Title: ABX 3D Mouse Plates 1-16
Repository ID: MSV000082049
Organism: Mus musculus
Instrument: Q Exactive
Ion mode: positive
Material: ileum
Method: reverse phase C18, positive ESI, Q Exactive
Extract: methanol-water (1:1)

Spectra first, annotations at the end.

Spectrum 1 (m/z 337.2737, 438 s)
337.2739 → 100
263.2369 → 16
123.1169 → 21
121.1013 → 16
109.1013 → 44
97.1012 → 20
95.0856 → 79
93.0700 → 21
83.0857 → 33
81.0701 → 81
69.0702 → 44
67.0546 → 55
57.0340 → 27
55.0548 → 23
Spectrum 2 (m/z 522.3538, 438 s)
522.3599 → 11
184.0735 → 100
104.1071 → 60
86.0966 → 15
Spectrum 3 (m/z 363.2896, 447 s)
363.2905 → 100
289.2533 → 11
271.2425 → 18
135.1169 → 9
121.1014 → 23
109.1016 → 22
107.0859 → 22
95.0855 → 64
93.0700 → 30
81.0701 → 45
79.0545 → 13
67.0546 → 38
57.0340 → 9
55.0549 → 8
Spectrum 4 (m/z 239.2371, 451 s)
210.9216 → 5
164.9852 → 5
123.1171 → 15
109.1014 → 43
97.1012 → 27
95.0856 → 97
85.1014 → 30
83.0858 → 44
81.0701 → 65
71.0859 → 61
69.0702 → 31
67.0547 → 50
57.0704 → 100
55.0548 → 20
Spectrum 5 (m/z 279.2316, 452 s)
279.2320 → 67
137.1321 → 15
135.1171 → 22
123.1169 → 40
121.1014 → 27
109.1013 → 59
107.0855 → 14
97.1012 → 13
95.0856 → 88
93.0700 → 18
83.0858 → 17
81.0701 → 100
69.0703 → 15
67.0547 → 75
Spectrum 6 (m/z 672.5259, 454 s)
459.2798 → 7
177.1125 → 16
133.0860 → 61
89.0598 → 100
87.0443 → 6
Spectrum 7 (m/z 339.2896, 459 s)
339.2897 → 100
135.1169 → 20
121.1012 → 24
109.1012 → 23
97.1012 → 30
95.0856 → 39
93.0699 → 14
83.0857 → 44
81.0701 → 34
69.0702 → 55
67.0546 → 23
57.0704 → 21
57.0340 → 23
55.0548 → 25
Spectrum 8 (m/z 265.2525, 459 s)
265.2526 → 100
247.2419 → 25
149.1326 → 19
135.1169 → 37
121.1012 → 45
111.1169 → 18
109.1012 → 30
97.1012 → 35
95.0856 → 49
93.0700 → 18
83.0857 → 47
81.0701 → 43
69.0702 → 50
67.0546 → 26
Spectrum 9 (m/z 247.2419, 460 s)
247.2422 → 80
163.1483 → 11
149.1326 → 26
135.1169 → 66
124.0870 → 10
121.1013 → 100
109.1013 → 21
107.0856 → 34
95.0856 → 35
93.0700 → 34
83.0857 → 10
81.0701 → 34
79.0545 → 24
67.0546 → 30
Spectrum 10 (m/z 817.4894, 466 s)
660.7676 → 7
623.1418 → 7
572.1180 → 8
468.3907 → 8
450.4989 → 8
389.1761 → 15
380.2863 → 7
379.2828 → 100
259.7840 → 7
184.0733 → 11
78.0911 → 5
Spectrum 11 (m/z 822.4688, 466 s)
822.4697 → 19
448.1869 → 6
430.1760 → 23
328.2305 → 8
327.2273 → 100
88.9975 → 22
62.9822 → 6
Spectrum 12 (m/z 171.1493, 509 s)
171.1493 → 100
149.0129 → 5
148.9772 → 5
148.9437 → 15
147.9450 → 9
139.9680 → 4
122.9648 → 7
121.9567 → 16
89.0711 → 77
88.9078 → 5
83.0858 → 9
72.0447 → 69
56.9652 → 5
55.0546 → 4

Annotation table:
1 (337.2737): Composition C21H37O3+; not identified further.
Peaks: 55.0548 = C4H7+; 57.0340 = C3H5O+; 67.0546 = C5H7+; 69.0702 = C5H9+; 81.0701 = C6H9+; 83.0857 = C6H11+; 93.0700 = C7H9+; 95.0856 = C7H11+; 97.1012 = C7H13+; 109.1013 = C8H13+; 121.1013 = C9H13+; 123.1169 = C9H15+; 263.2369 = C18H31O+; 337.2739 = C21H37O3+ (precursor)
2 (522.3538): lysophosphatidylcholine; LPC 18:1; C26H52NO7P; [M+H]+.
Peaks: 86.0966 = C5H12N+; 104.1071 = C5H14NO+; 184.0735 = C5H15NO4P+; 522.3599 = C26H53NO7P+ (precursor)
3 (363.2896): Composition C23H39O3+; not identified further.
Peaks: 55.0549 = C4H7+; 57.0340 = C3H5O+; 67.0546 = C5H7+; 79.0545 = C6H7+; 81.0701 = C6H9+; 93.0700 = C7H9+; 95.0855 = C7H11+; 107.0859 = C8H11+; 109.1016 = C8H13+; 121.1014 = C9H13+; 135.1169 = C10H15+; 271.2425 = C20H31+; 289.2533 = C20H33O+; 363.2905 = C23H39O3+ (precursor)
4 (239.2371): Composition C16H31O+; not identified further.
Peaks: 55.0548 = C4H7+; 57.0704 = C4H9+; 67.0547 = C5H7+; 69.0702 = C5H9+; 71.0859 = C5H11+; 81.0701 = C6H9+; 83.0858 = C6H11+; 85.1014 = C6H13+; 95.0856 = C7H11+; 97.1012 = C7H13+; 109.1014 = C8H13+; 123.1171 = C9H15+
5 (279.2316): Composition C18H31O2+; not identified further.
Peaks: 67.0547 = C5H7+; 69.0703 = C5H9+; 81.0701 = C6H9+; 83.0858 = C6H11+; 93.0700 = C7H9+; 95.0856 = C7H11+; 97.1012 = C7H13+; 107.0855 = C8H11+; 109.1013 = C8H13+; 121.1014 = C9H13+; 123.1169 = C9H15+; 135.1171 = C10H15+; 137.1321 = C10H17+; 279.2320 = C18H31O2+ (precursor)
6 (672.5259): Likely formula C34H70O11 ([M+NH4]+, ion C34H74NO11+).
Peaks: 87.0443 = C4H7O2+; 89.0598 = C4H9O2+; 133.0860 = C6H13O3+; 177.1125 = C8H17O4+; 459.2798 = C20H43O11+
Candidates for C34H70O11 [M+NH4]+, with the chance of each: CCCCCCCCCCCCCCOCCOCCOCCOCCOCCOCCOCCOCCOCCOCCO, p=0.28; CCCCCCCCCCCCC(C)OCCOCCOCCOCCOCCOCCOCCOCCOCCOCCO (in silico), p=0.05; not listed, p=0.67
7 (339.2896): Composition C21H39O3+; not identified further. Likely class: Glycerolipids.
Peaks: 55.0548 = C4H7+; 57.0340 = C3H5O+; 57.0704 = C4H9+; 67.0546 = C5H7+; 69.0702 = C5H9+; 81.0701 = C6H9+; 83.0857 = C6H11+; 93.0699 = C7H9+; 95.0856 = C7H11+; 97.1012 = C7H13+; 109.1012 = C8H13+; 121.1012 = C9H13+; 135.1169 = C10H15+; 339.2897 = C21H39O3+ (precursor)
8 (265.2525): Composition C18H33O+; not identified further.
Peaks: 67.0546 = C5H7+; 69.0702 = C5H9+; 81.0701 = C6H9+; 83.0857 = C6H11+; 93.0700 = C7H9+; 95.0856 = C7H11+; 97.1012 = C7H13+; 109.1012 = C8H13+; 111.1169 = C8H15+; 121.1012 = C9H13+; 135.1169 = C10H15+; 149.1326 = C11H17+; 247.2419 = C18H31+; 265.2526 = C18H33O+ (precursor)
9 (247.2419): Composition C18H31+; not identified further.
Peaks: 67.0546 = C5H7+; 79.0545 = C6H7+; 81.0701 = C6H9+; 83.0857 = C6H11+; 93.0700 = C7H9+; 95.0856 = C7H11+; 107.0856 = C8H11+; 109.1013 = C8H13+; 121.1013 = C9H13+; 135.1169 = C10H15+; 149.1326 = C11H17+; 163.1483 = C12H19+; 247.2422 = C18H31+ (precursor)
10 (817.4894): Not annotated.
11 (822.4688): Not annotated.
12 (171.1493): Likely formula C9H18N2O ([M+H]+, ion C9H19N2O+).
Peaks: 55.0546 = C4H7+; 72.0447 = C3H6NO+; 83.0858 = C6H11+; 89.0711 = C3H9N2O+; 171.1493 = C9H19N2O+ (precursor)
Candidates for C9H18N2O [M+H]+, with the chance of each: 3-Cyclohexyl-1,1-dimethylurea, CN(C)C(=O)NC1CCCCC1, p=0.49; not listed, p=0.51
